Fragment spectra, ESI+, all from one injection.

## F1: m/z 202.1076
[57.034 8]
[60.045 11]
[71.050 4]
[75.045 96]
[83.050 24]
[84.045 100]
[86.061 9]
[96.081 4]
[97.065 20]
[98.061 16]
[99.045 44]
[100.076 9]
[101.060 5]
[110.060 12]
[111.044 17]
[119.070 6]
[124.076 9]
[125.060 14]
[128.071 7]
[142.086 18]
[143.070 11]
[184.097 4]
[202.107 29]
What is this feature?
Ion formula C9H16NO4+; adduct and structure open. Estimated probability 1.00. Retention time: 69 s.
Assigned peaks: 57.034: C3H5O+; 60.045: C2H6NO+; 71.050: C4H7O+; 75.045: C3H7O2+; 83.050: C5H7O+; 84.045: C4H6NO+; 86.061: C4H8NO+; 96.081: C6H10N+; 97.065: C6H9O+; 98.061: C5H8NO+; 99.045: C5H7O2+; 100.076: C5H10NO+; 101.060: C5H9O2+; 110.060: C6H8NO+; 111.044: C6H7O2+; 119.070: C5H11O3+; 124.076: C7H10NO+; 125.060: C7H9O2+; 128.071: C6H10NO2+; 142.086: C7H12NO2+; 143.070: C7H11O3+; 184.097: C9H14NO3+; 202.107: precursor

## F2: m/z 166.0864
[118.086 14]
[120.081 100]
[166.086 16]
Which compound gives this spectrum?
Ion formula C9H12NO2+; adduct and structure open. Estimated probability 1.00. Retention time: 70 s.
Assigned peaks: 120.081: C8H10N+; 166.086: precursor

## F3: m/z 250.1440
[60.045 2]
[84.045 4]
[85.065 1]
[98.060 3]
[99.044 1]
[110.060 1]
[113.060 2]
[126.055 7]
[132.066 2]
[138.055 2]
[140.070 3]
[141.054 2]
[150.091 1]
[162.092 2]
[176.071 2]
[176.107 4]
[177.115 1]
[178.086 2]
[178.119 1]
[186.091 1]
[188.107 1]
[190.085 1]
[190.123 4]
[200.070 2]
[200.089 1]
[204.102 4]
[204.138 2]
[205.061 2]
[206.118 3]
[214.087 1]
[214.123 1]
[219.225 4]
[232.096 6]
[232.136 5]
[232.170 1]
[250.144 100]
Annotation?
Ion formula C14H20NO3+; adduct and structure open. Estimated probability 1.00. Retention time: 71 s.
Assigned peaks: 60.045: C2H6NO+; 84.045: C4H6NO+; 85.065: C5H9O+; 98.060: C5H8NO+; 99.044: C5H7O2+; 110.060: C6H8NO+; 113.060: C6H9O2+; 126.055: C6H8NO2+; 132.066: C5H10NO3+; 138.055: C7H8NO2+; 140.070: C7H10NO2+; 141.054: C7H9O3+; 150.091: C9H12NO+; 162.092: C10H12NO+; 176.071: C10H10NO2+; 176.107: C11H14NO+; 177.115: C11H15NO+•; 178.086: C10H12NO2+; 186.091: C12H12NO+; 188.107: C12H14NO+; 190.123: C12H16NO+; 204.102: C12H14NO2+; 204.138: C13H18NO+; 206.118: C12H16NO2+; 214.123: C14H16NO+; 250.144: precursor

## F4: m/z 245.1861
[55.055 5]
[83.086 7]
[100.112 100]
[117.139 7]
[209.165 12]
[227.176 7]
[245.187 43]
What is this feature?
C12H25N2O3+; most likely C12H24N2O3 as [M+H]+. No structure assigned. Estimated probability 0.99. Retention time: 74 s.
Assigned peaks: 55.055: C4H7+; 83.086: C6H11+; 100.112: C6H14N+; 117.139: C6H17N2+; 209.165: C12H21N2O+; 227.176: C12H23N2O2+; 245.187: precursor
Structure candidates for C12H24N2O3 [M+H]+, most likely first: 22% 6-(6-aminohexylamino)-6-oxohexanoic acid, NCCCCCCNC(=O)CCCCC(=O)O (in silico); 78% other

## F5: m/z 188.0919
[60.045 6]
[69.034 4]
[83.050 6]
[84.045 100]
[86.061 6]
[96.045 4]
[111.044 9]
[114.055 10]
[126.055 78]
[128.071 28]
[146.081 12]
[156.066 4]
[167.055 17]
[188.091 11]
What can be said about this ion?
Ion formula C8H14NO4+; adduct and structure open. Class: Organooxygen compounds. Estimated probability 1.00. Retention time: 74 s.
Assigned peaks: 60.045: C2H6NO+; 69.034: C4H5O+; 83.050: C5H7O+; 84.045: C4H6NO+; 86.061: C4H8NO+; 96.045: C5H6NO+; 111.044: C6H7O2+; 114.055: C5H8NO2+; 126.055: C6H8NO2+; 128.071: C6H10NO2+; 146.081: C6H12NO3+; 156.066: C7H10NO3+; 188.091: precursor
Structure candidates for C8H15NO5 [M+H-H2O]+, most likely first: 30% 2-(Acetylamino)-2,6-Dideoxy-Alpha-Galactopyranose, CC(=O)NC1C(O)OC(C)C(O)C1O; 17% 3-acetamido-3,6-dideoxy-glucose, CC(=O)NC1C(O)C(C)OC(O)C1O; 53% other

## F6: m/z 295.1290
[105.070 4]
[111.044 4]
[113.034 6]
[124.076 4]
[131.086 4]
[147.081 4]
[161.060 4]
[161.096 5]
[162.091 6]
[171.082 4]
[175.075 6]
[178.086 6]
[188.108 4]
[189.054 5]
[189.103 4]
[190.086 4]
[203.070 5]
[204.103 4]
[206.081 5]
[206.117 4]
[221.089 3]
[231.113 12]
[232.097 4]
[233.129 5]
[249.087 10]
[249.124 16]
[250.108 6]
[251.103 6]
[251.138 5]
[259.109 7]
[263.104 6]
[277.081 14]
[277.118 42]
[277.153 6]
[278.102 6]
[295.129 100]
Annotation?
Ion formula C14H19N2O5+; adduct and structure open. Estimated probability 1.00. Retention time: 74 s.
Assigned peaks: 105.070: C8H9+; 111.044: C6H7O2+; 113.034: C4H5N2O2+; 124.076: C7H10NO+; 131.086: C10H11+; 147.081: C10H11O+; 161.060: C10H9O2+; 161.096: C11H13O+; 162.091: C10H12NO+; 175.075: C11H11O2+; 178.086: C10H12NO2+; 188.108: C12H14NO+; 189.054: C11H9O3+; 189.103: C11H13N2O+; 190.086: C11H12NO2+; 203.070: C12H11O3+; 204.103: C12H14NO2+; 231.113: C13H15N2O2+; 232.097: C13H14NO3+; 233.129: C13H17N2O2+; 249.087: C12H13N2O4+; 249.124: C13H17N2O3+; 250.108: C13H16NO4+; 251.103: C12H15N2O4+; 259.109: C14H15N2O3+; 263.104: C13H15N2O4+; 277.118: C14H17N2O4+; 295.129: precursor

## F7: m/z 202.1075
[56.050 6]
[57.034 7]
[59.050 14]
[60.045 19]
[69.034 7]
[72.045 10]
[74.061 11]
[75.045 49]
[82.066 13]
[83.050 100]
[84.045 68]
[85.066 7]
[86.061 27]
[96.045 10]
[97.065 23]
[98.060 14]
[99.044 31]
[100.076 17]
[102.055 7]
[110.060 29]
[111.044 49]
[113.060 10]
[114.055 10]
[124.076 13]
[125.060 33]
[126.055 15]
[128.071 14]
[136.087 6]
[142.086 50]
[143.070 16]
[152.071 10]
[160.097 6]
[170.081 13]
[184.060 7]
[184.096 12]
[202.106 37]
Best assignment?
Ion formula C9H16NO4+; adduct and structure open. Estimated probability 1.00. Retention time: 75 s.
Assigned peaks: 56.050: C3H6N+; 57.034: C3H5O+; 59.050: C3H7O+; 60.045: C2H6NO+; 69.034: C4H5O+; 72.045: C3H6NO+; 74.061: C3H8NO+; 75.045: C3H7O2+; 82.066: C5H8N+; 83.050: C5H7O+; 84.045: C4H6NO+; 85.066: C5H9O+; 86.061: C4H8NO+; 96.045: C5H6NO+; 97.065: C6H9O+; 98.060: C5H8NO+; 99.044: C5H7O2+; 100.076: C5H10NO+; 102.055: C4H8NO2+; 110.060: C6H8NO+; 111.044: C6H7O2+; 113.060: C6H9O2+; 114.055: C5H8NO2+; 124.076: C7H10NO+; 125.060: C7H9O2+; 126.055: C6H8NO2+; 128.071: C6H10NO2+; 142.086: C7H12NO2+; 143.070: C7H11O3+; 152.071: C8H10NO2+; 160.097: C7H14NO3+; 170.081: C8H12NO3+; 202.106: precursor

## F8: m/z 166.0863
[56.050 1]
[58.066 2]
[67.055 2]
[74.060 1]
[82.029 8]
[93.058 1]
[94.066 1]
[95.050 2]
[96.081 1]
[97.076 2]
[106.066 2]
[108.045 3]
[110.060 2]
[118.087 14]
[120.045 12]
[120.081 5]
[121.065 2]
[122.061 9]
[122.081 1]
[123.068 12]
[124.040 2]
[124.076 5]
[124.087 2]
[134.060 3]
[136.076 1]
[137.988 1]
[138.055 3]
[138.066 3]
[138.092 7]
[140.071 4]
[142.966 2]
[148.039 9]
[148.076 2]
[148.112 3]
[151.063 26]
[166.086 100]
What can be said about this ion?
Ion formula C9H12NO2+; adduct and structure open. Estimated probability 1.00. Retention time: 78 s.
Assigned peaks: 56.050: C3H6N+; 58.066: C3H8N+; 67.055: C5H7+; 74.060: C3H8NO+; 82.029: C4H4NO+; 94.066: C6H8N+; 95.050: C6H7O+; 96.081: C6H10N+; 106.066: C7H8N+; 108.045: C6H6NO+; 110.060: C6H8NO+; 120.045: C7H6NO+; 120.081: C8H10N+; 121.065: C8H9O+; 122.061: C7H8NO+; 123.068: C7H9NO+•; 124.040: C6H6NO2+; 124.076: C7H10NO+; 134.060: C8H8NO+; 136.076: C8H10NO+; 138.055: C7H8NO2+; 138.092: C8H12NO+; 140.071: C7H10NO2+; 148.076: C9H10NO+; 151.063: C8H9NO2+•; 166.086: precursor

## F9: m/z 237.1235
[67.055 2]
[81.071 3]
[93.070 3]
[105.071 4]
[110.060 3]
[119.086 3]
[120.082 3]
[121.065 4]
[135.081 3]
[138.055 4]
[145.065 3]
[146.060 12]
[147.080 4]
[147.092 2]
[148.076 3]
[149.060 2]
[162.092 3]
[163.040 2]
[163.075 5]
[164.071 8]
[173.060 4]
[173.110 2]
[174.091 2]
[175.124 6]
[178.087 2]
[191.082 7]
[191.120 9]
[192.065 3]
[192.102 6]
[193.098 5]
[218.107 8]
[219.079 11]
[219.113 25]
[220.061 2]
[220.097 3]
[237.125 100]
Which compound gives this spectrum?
Ion formula C12H17N2O3+; adduct and structure open. Estimated probability 1.00. Retention time: 79 s.
Assigned peaks: 67.055: C5H7+; 81.071: C6H9+; 93.070: C7H9+; 105.071: C8H9+; 110.060: C6H8NO+; 119.086: C9H11+; 120.082: C8H10N+; 121.065: C8H9O+; 135.081: C9H11O+; 138.055: C7H8NO2+; 145.065: C10H9O+; 146.060: C9H8NO+; 147.080: C10H11O+; 147.092: C9H11N2+; 148.076: C9H10NO+; 149.060: C9H9O2+; 162.092: C10H12NO+; 163.040: C9H7O3+; 163.075: C10H11O2+; 164.071: C9H10NO2+; 173.060: C11H9O2+; 174.091: C11H12NO+; 175.124: C11H15N2+; 178.087: C10H12NO2+; 191.082: C10H11N2O2+; 192.102: C11H14NO2+; 193.098: C10H13N2O2+; 219.113: C12H15N2O2+; 220.097: C12H14NO3+; 237.125: precursor

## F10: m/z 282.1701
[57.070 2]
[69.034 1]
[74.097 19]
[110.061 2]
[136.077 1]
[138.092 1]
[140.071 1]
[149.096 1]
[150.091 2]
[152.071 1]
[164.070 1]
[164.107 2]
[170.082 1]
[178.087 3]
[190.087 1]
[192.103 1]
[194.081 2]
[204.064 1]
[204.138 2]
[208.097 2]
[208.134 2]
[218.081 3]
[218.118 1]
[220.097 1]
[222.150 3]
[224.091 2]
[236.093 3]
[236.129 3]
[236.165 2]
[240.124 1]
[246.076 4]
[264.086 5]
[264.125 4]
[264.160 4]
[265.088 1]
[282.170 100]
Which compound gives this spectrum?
Ion formula C15H24NO4+; adduct and structure open. Estimated probability 0.99. Retention time: 81 s.
Assigned peaks: 57.070: C4H9+; 69.034: C4H5O+; 74.097: C4H12N+; 110.061: C6H8NO+; 136.077: C8H10NO+; 138.092: C8H12NO+; 140.071: C7H10NO2+; 149.096: C10H13O+; 150.091: C9H12NO+; 152.071: C8H10NO2+; 164.070: C9H10NO2+; 164.107: C10H14NO+; 170.082: C8H12NO3+; 178.087: C10H12NO2+; 192.103: C11H14NO2+; 194.081: C10H12NO3+; 208.097: C11H14NO3+; 208.134: C12H18NO2+; 218.118: C13H16NO2+; 220.097: C12H14NO3+; 222.150: C13H20NO2+; 236.129: C13H18NO3+; 236.165: C14H22NO2+; 240.124: C12H18NO4+; 264.160: C15H22NO3+; 282.170: precursor

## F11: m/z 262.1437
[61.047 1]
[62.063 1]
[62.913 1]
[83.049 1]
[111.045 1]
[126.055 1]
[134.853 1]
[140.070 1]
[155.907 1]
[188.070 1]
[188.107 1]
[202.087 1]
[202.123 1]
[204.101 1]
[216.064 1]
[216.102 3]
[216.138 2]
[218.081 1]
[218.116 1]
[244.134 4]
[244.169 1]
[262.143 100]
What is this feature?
Ion formula C15H20NO3+; adduct and structure open. Estimated probability 0.98. Retention time: 81 s.
Assigned peaks: 83.049: C5H7O+; 111.045: C6H7O2+; 126.055: C6H8NO2+; 140.070: C7H10NO2+; 188.107: C12H14NO+; 202.087: C12H12NO2+; 202.123: C13H16NO+; 216.102: C13H14NO2+; 218.081: C12H12NO3+; 244.134: C15H18NO2+; 262.143: precursor

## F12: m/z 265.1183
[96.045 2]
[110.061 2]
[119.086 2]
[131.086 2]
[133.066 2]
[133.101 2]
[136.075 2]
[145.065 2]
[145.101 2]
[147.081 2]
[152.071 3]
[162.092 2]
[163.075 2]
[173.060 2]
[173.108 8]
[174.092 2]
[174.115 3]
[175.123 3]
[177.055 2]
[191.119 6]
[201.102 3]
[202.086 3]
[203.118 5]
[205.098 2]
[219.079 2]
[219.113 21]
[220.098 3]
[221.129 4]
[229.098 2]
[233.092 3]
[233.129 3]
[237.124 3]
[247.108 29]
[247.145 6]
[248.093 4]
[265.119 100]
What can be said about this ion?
Ion formula C13H17N2O4+; adduct and structure open. Estimated probability 0.99. Retention time: 82 s.
Assigned peaks: 96.045: C5H6NO+; 110.061: C6H8NO+; 119.086: C9H11+; 131.086: C10H11+; 133.066: C9H9O+; 133.101: C10H13+; 136.075: C8H10NO+; 145.065: C10H9O+; 145.101: C11H13+; 147.081: C10H11O+; 152.071: C8H10NO2+; 162.092: C10H12NO+; 163.075: C10H11O2+; 173.060: C11H9O2+; 173.108: C11H13N2+; 174.092: C11H12NO+; 174.115: C11H14N2+•; 175.123: C11H15N2+; 177.055: C10H9O3+; 191.119: C11H15N2O+; 201.102: C12H13N2O+; 202.086: C12H12NO2+; 203.118: C12H15N2O+; 205.098: C11H13N2O2+; 219.113: C12H15N2O2+; 220.098: C12H14NO3+; 221.129: C12H17N2O2+; 229.098: C13H13N2O2+; 237.124: C12H17N2O3+; 247.108: C13H15N2O3+; 248.093: C13H14NO4+; 265.119: precursor

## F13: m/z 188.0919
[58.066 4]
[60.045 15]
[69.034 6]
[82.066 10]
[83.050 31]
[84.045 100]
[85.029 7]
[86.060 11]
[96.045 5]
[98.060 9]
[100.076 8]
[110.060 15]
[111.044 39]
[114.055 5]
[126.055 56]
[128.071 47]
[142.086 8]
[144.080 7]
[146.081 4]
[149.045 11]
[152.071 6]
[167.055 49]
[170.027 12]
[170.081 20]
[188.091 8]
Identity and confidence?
Ion formula C8H14NO4+; adduct and structure open. Estimated probability 1.00. Retention time: 83 s.
Assigned peaks: 58.066: C3H8N+; 60.045: C2H6NO+; 69.034: C4H5O+; 82.066: C5H8N+; 83.050: C5H7O+; 84.045: C4H6NO+; 85.029: C4H5O2+; 86.060: C4H8NO+; 96.045: C5H6NO+; 98.060: C5H8NO+; 100.076: C5H10NO+; 110.060: C6H8NO+; 111.044: C6H7O2+; 114.055: C5H8NO2+; 126.055: C6H8NO2+; 128.071: C6H10NO2+; 142.086: C7H12NO2+; 146.081: C6H12NO3+; 152.071: C8H10NO2+; 170.081: C8H12NO3+; 188.091: precursor
Structure candidates for C8H15NO5 [M+H-H2O]+, most likely first: 30% 2-(Acetylamino)-2,6-Dideoxy-Alpha-Galactopyranose, CC(=O)NC1C(O)OC(C)C(O)C1O; 17% 3-acetamido-3,6-dideoxy-glucose, CC(=O)NC1C(O)C(C)OC(O)C1O; 53% other

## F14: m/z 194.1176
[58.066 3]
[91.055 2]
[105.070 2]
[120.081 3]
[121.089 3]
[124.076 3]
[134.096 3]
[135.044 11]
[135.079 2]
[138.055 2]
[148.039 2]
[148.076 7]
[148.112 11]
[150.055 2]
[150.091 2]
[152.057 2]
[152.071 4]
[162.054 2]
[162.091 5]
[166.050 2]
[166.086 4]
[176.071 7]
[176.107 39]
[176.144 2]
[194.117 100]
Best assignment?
Ion formula C11H16NO2+; adduct and structure open. Estimated probability 0.99. Retention time: 85 s.
Assigned peaks: 58.066: C3H8N+; 91.055: C7H7+; 105.070: C8H9+; 120.081: C8H10N+; 124.076: C7H10NO+; 134.096: C9H12N+; 135.044: C8H7O2+; 138.055: C7H8NO2+; 148.076: C9H10NO+; 148.112: C10H14N+; 150.055: C8H8NO2+; 150.091: C9H12NO+; 152.071: C8H10NO2+; 162.091: C10H12NO+; 166.086: C9H12NO2+; 176.107: C11H14NO+; 194.117: precursor

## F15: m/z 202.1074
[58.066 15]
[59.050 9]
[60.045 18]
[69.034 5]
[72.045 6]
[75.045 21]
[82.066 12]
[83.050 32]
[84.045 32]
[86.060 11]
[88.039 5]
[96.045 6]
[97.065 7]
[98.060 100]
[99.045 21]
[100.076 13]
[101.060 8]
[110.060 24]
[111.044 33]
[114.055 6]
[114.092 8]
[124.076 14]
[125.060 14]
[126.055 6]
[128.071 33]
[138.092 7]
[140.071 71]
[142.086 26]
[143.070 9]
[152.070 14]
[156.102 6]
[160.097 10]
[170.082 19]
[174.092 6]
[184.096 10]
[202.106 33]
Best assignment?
Ion formula C9H16NO4+; adduct and structure open. Estimated probability 1.00. Retention time: 88 s.
Assigned peaks: 58.066: C3H8N+; 59.050: C3H7O+; 60.045: C2H6NO+; 69.034: C4H5O+; 72.045: C3H6NO+; 75.045: C3H7O2+; 82.066: C5H8N+; 83.050: C5H7O+; 84.045: C4H6NO+; 86.060: C4H8NO+; 88.039: C3H6NO2+; 96.045: C5H6NO+; 97.065: C6H9O+; 98.060: C5H8NO+; 99.045: C5H7O2+; 100.076: C5H10NO+; 101.060: C5H9O2+; 110.060: C6H8NO+; 111.044: C6H7O2+; 114.055: C5H8NO2+; 114.092: C6H12NO+; 124.076: C7H10NO+; 125.060: C7H9O2+; 126.055: C6H8NO2+; 128.071: C6H10NO2+; 138.092: C8H12NO+; 140.071: C7H10NO2+; 142.086: C7H12NO2+; 143.070: C7H11O3+; 152.070: C8H10NO2+; 156.102: C8H14NO2+; 160.097: C7H14NO3+; 170.082: C8H12NO3+; 184.096: C9H14NO3+; 202.106: precursor

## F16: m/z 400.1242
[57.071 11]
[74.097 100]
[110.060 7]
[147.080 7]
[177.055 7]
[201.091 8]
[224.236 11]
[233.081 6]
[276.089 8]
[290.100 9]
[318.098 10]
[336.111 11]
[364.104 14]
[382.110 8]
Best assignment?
C17H22NO10+ fits the precursor and fragments; [M+H]+ of C17H21NO10. Structure not assigned. Retention time: 91 s.
Assigned peaks: 57.071: C4H9+; 74.097: C4H12N+; 110.060: C6H8NO+; 147.080: C10H11O+; 177.055: C10H9O3+; 201.091: C13H13O2+; 233.081: C13H13O4+; 318.098: C16H16NO6+; 364.104: C17H18NO8+

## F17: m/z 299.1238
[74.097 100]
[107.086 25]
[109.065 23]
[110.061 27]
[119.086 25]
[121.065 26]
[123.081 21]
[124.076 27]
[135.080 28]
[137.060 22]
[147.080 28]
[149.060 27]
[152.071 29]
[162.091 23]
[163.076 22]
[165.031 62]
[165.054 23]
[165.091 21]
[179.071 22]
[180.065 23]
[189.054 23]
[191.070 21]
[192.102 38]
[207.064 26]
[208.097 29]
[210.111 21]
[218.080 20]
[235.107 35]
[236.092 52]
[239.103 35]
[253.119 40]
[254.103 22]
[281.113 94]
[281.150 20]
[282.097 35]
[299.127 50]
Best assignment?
Ion formula C13H19N2O6+; adduct and structure open. Estimated probability 0.97. Retention time: 91 s.
Assigned peaks: 74.097: C4H12N+; 107.086: C8H11+; 109.065: C7H9O+; 110.061: C6H8NO+; 119.086: C9H11+; 121.065: C8H9O+; 123.081: C8H11O+; 124.076: C7H10NO+; 135.080: C9H11O+; 137.060: C8H9O2+; 147.080: C10H11O+; 149.060: C9H9O2+; 152.071: C8H10NO2+; 162.091: C10H12NO+; 163.076: C10H11O2+; 165.031: C7H5N2O3+; 165.054: C9H9O3+; 165.091: C10H13O2+; 179.071: C10H11O3+; 180.065: C9H10NO3+; 189.054: C11H9O3+; 192.102: C11H14NO2+; 208.097: C11H14NO3+; 236.092: C12H14NO4+; 239.103: C11H15N2O4+; 253.119: C12H17N2O4+; 254.103: C12H16NO5+; 281.113: C13H17N2O5+; 282.097: C13H16NO6+; 299.127: precursor
Structure candidates for C13H18N2O6 [M+H]+, most likely first: 19% CC(O)C(NC(=O)C(N)Cc1ccc(O)c(O)c1)C(=O)O; 81% other

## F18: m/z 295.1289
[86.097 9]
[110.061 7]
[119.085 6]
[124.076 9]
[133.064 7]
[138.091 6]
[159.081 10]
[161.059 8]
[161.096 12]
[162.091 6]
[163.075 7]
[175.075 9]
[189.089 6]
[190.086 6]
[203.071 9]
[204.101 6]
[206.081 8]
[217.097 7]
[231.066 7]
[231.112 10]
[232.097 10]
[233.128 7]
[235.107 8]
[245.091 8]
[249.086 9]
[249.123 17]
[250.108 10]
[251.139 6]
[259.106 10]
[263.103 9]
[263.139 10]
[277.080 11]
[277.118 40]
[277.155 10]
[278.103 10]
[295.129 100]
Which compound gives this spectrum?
Ion formula C14H19N2O5+; adduct and structure open. Estimated probability 0.97. Retention time: 97 s.
Assigned peaks: 86.097: C5H12N+; 110.061: C6H8NO+; 119.085: C9H11+; 124.076: C7H10NO+; 133.064: C9H9O+; 138.091: C8H12NO+; 159.081: C11H11O+; 161.096: C11H13O+; 162.091: C10H12NO+; 175.075: C11H11O2+; 190.086: C11H12NO2+; 203.071: C12H11O3+; 206.081: C11H12NO3+; 217.097: C12H13N2O2+; 231.066: C13H11O4+; 233.128: C13H17N2O2+; 250.108: C13H16NO4+; 251.139: C13H19N2O3+; 263.103: C13H15N2O4+; 277.118: C14H17N2O4+; 278.103: C14H16NO5+; 295.129: precursor
Structure candidates for C14H18N2O5 [M+H]+, most likely first: 24% NC(=O)CCC(NC(Cc1ccccc1)C(=O)O)C(=O)O; 6% Aspartame, COC(=O)C(Cc1ccccc1)NC(=O)C(N)CC(=O)O; 70% other

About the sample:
Source given for the study: environmental samples
Instrument: Q Exactive HF
Preparation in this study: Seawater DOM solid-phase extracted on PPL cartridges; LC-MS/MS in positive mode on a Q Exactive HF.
Extract: PPL solid-phase extraction
Method: LC-MS/MS positive mode, Q Exactive HF
Material: seawater dissolved organic matter
Setting: ocean cast 12
Project: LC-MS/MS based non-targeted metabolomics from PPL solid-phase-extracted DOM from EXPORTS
Tags: DOM, LC-MS/MS
